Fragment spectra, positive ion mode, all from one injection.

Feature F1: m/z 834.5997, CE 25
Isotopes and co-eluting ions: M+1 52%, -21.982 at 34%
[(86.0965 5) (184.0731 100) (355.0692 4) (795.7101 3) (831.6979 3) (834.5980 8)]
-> Level 3: PC 40:6 | C48H84NO8P | [M+H]+. Retention 23.0 min.
Peak assignments: 86.0965 C5H12N+; 184.0731 C5H15NO4P+; 834.5980 C48H85NO8P+ precursor

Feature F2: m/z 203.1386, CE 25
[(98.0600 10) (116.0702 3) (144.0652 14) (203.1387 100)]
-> Composition C9H19N2O3+; not identified further. (p = 0.99). Retention 23.0 min.
Peak assignments: 98.0600 C5H8NO+; 116.0702 C5H10NO2+ loss of C4H9NO; 144.0652 C6H10NO3+ loss of C3H9N; 203.1387 C9H19N2O3+ precursor
Possible structures for C9H19N2O3 [M]+ (probability): C[N+](C)(C)CCCC(=O)NCC(=O)O (in silico): 7%; C[N+](C)(C)CC(=O)NCCCC(=O)O (in silico): 5%; CC(NC(=O)CC[N+](C)(C)C)C(=O)O (in silico): 4%; none of these: 84%

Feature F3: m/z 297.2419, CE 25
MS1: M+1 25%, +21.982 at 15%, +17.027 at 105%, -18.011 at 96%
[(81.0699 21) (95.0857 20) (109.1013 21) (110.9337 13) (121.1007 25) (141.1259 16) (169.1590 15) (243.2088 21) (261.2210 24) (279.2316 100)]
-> Composition C18H33O3+; not identified further. (p = 1.00). Retention 23.0 min.
Peak assignments: 81.0699 C6H9+; 95.0857 C7H11+; 109.1013 C8H13+; 121.1007 C9H13+; 169.1590 C11H21O+; 261.2210 C18H29O+ loss of 2 H2O; 279.2316 C18H31O2+ loss of H2O

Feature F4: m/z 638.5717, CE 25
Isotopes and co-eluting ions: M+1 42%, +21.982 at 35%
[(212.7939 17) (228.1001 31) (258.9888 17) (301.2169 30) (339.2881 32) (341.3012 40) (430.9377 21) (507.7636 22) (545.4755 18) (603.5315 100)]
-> Lipid: DG 18:1_18:1 (C39H72O5, [M+NH4]+). Retention 23.0 min.
Peak assignments: 228.1001 C11H16O5+•; 301.2169 C20H29O2+

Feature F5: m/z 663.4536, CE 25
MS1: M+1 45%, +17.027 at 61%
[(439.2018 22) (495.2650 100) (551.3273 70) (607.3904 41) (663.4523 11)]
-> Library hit: Tris(2,4-di-tert-butylphenyl)phosphate; C42H63O4P; [M+H]+; CC(C)(C)c1ccc(OP(=O)(Oc2ccc(C(C)(C)C)cc2C(C)(C)C)Oc2ccc(C(C)(C)C)cc2C(C)(C)C)c(C(C)(C)C)c1. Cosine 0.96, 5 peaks. Retention 23.0 min.
Peak assignments: 495.2650 C30H40O4P+; 551.3273 C34H48O4P+; 607.3904 C38H56O4P+ loss of C4H8; 663.4523 C42H64O4P+ precursor

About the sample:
Mass spectrometer: Thermo Q Exactive Plus Orbitrap
Study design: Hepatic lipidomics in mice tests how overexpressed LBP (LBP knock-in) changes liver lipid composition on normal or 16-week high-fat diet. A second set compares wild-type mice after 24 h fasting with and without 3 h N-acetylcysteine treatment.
This injection: method: positive mode, reversed phase C18; run type: pooled QC; material: Liver; chromatography: Reversed phase; ACQUITY UPLC CSH C18 (100 x 2.1mm,1.7um)
Dataset: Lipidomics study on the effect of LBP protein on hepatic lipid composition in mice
